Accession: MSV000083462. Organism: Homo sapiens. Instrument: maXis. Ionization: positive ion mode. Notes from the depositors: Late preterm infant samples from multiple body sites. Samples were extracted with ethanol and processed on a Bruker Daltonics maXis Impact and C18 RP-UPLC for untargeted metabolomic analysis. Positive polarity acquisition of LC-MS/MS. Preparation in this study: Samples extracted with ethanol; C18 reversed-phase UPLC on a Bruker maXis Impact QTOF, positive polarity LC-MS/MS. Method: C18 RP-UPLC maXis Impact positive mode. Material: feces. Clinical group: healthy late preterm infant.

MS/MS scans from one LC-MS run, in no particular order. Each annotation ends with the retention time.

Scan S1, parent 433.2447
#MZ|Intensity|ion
415.2357|11|C21H35O8+ (loss of H2O)
397.2226|20|C21H33O7+ (loss of 2 H2O)
246.1429|11|
245.1391|100|C12H21O5+
228.1319|14|
227.1284|92|C12H19O4+
215.0223|5|
190.1155|5|
189.1126|45|C9H17O4+
171.1028|31|C9H15O3+
153.0935|13|
149.0608|6|C9H9O2+
135.0796|5|C9H11O+
126.1024|8|
125.0971|68|C8H13O+
107.0857|8|C8H11+
97.1027|20|C7H13+
83.0871|13|C6H11+
Scan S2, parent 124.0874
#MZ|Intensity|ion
124.0873|100|precursor
122.0945|9|
121.0916|5|
107.0611|13|C6H7N2+ (loss of NH3)
106.0659|3|
84.0612|3|
83.0619|35|C4H7N2+ (loss of C2H3N)
79.0535|3|
62.9312|3|
Scan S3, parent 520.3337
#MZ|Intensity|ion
504.3103|4|
503.3070|18|C22H47O12+ (loss of NH3)
459.2845|3|
265.1655|3|
221.1395|7|C10H21O5+
178.1163|3|
177.1128|35|C8H17O4+
175.0975|5|C8H15O4+
134.0899|7|
133.0865|100|C6H13O3+
131.0704|4|C6H11O3+
107.0714|2|
90.0643|3|
89.0607|69|C4H9O2+
87.0445|4|C4H7O2+
Scan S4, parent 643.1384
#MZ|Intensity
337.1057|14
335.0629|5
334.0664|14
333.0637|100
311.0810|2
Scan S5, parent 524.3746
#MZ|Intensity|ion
524.3748|25|precursor
522.3099|4|
521.3170|3|
507.3693|2|
506.3667|7|C26H53NO6P+ (loss of H2O)
342.3094|4|
341.3048|11|C21H41O3+
317.1826|2|
258.1141|5|
185.0785|8|
184.0744|100|C5H15NO4P+
133.0866|2|
125.0007|3|
105.1124|2|
104.1083|33|C5H14NO+
88.0413|2|
86.0983|5|C5H12N+
Scan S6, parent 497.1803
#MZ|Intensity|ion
497.1802|100|precursor
382.1016|6|
381.0961|26|C19H18NaO7+
247.1211|5|
233.0799|37|
Scan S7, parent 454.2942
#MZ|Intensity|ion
405.1636|4|
314.2820|22|
313.2764|100|C19H37O3+
283.2877|5|
282.2834|14|
239.2441|3|
155.0104|6|C3H8O5P+
109.0997|3|
85.1028|3|
Scan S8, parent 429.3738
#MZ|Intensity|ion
429.3714|22|precursor
427.3474|5|
289.2147|5|
257.2274|5|C19H29+
233.1545|7|C15H21O2+
219.1377|11|C14H19O2+
205.1232|14|C13H17O2+
201.1265|7|C14H17O+
191.1084|20|C12H15O2+
177.0923|28|C11H13O2+
175.1149|10|
166.0940|12|
165.0911|100|C10H13O2+
163.1121|21|C11H15O+
149.0992|18|
135.0793|5|
Scan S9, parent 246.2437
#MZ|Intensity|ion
246.2441|100|precursor
229.2342|6|
228.2313|21|C14H30NO+ (loss of H2O)
215.0236|5|
197.0112|5|
106.0876|14|
105.0358|5|
102.0911|5|
88.0766|14|
84.9632|4|
Scan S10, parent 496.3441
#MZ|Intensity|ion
496.3418|15|precursor
478.3322|4|
313.2769|4|
258.1121|2|
185.0779|6|
184.0750|100|
125.0007|7|C2H6O4P+
104.1083|22|C5H14NO+
86.0981|5|C5H12N+
Scan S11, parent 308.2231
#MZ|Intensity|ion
308.2232|100|precursor
291.2159|9|
290.2117|73|C18H28NO2+ (loss of H2O)
263.2193|2|
262.2170|14|C17H28NO+ (loss of CH2O2)
192.1375|3|C12H18NO+
179.1294|12|
136.0770|5|C8H10NO+
133.1044|2|
122.0614|5|C7H8NO+
105.0319|2|
Scan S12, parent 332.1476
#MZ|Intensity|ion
150.0640|10|
149.0600|100|C9H9O2+
105.0341|25|C7H5O+ benzoyl
Scan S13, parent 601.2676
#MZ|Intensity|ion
601.2682|100|precursor
599.2572|7|
584.2582|11|
583.2567|30|C33H35N4O6+ (loss of H2O)
567.2396|11|
566.2333|41|C33H32N3O6+ (loss of H2O + NH3)
523.2349|12|C31H31N4O4+ (loss of C2H6O3)
511.2349|8|C30H31N4O4+ (loss of C3H6O3)
510.2271|11|
462.2004|16|C26H28N3O5+
365.1335|14|
313.1210|9|
299.1389|19|
297.1252|22|C17H17N2O3+
286.1256|9|C20H16NO+
285.1263|22|
271.1096|8|C15H15N2O3+
269.1288|9|C16H17N2O2+
Scan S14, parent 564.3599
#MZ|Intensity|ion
564.3620|6|precursor
548.3358|8|
547.3344|21|C24H51O13+ (loss of NH3)
503.3078|2|
337.1064|2|
283.1775|2|
265.1660|4|C12H25O6+
221.1398|11|C10H21O5+
178.1160|4|
177.1127|42|C8H17O4+
175.0954|4|
134.0899|6|
133.0864|100|C6H13O3+
131.0695|4|C6H11O3+
90.0635|3|
89.0605|53|C4H9O2+
87.0458|6|C4H7O2+

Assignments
S1 (433.2447): Ion formula probably C21H37O9+. RT = 4.82 min
S2 (124.0874): Composition C6H10N3+; not identified further. RT = 12.20 min
S3 (520.3337): Neutral formula C22H46O12 ([M+NH4]+); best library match undecaethylene glycol, SMILES OCCOCCOCCOCCOCCOCCOCCOCCOCCOCCOCCO. RT = 3.21 min
S4 (643.1384): Composition C24H28N8NaO8S2+; not identified further. Confidence 0.98. RT = 3.87 min
S5 (524.3746): Fragments are those of a lysophosphatidylcholine. Mass fits LPC 18:0, C26H54NO7P, as [M+H]+. RT = 7.18 min
S6 (497.1803): Likely formula C25H30O9 ([M+Na]+, ion C25H30NaO9+). Confidence 0.91. RT = 5.68 min
S7 (454.2942): Lipid: LPE 16:0 (C21H44NO7P, [M+H]+). Branching and the place of the chain on the backbone are not determined. RT = 6.47 min
S8 (429.3738): Composition C29H49O2+; not identified further. Confidence 0.98. RT = 10.22 min.
Ranked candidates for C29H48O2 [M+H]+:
0.26 Cc1c(C)c2c(c(C)c1O)CCC(C)(C=CCC(C)CCCC(C)CCCC(C)C)O2
0.74 something else
S9 (246.2437): Composition C14H32NO2+; not identified further. RT = 4.60 min
S10 (496.3441): Fragments are those of a lysophosphatidylcholine. Mass fits LPC 16:0, C24H50NO7P, as [M+H]+. The spectrum gives chain length, not branching or attachment site. RT = 6.52 min
S11 (308.2231): Likely formula C18H29NO3 ([M+H]+, ion C18H30NO3+). Confidence 0.97. RT = 4.25 min.
Ranked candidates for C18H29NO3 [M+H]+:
0.06 1-hydroxy-12-(5-hydroxy-6-methylpyridin-2-yl)dodecan-6-one, Cc1nc(CCCCCCC(=O)CCCCCO)ccc1O
0.04 12-(4-hydroxyanilino)dodecanoic acid, O=C(O)CCCCCCCCCCCNc1ccc(O)cc1
0.03 O=C(O)CC1(CN2CC3(CCCCC3)CC2=O)CCCCC1
0.87 something else
S12 (332.1476): Best structure, with high confidence: Diethylene glycol dibenzoate, O=C(OCCOCCOC(=O)c1ccccc1)c1ccccc1 (C18H18O5, [M+NH4]+). Class: Benzene and substituted derivatives. Confidence 0.97. RT = 2.00 min.
Ranked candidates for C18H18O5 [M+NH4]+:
0.97 Diethylene glycol dibenzoate, O=C(OCCOCCOC(=O)c1ccccc1)c1ccccc1
0.03 something else
S13 (601.2676): Likely formula C33H36N4O7 ([M+H]+, ion C33H37N4O7+). Class: Tetrapyrroles and derivatives. Confidence 0.95. RT = 5.17 min
S14 (564.3599): Putatively dodecaethylene glycol (C24H50O13, [M+NH4]+): OCCOCCOCCOCCOCCOCCOCCOCCOCCOCCOCCOCCO. RT = 3.30 min
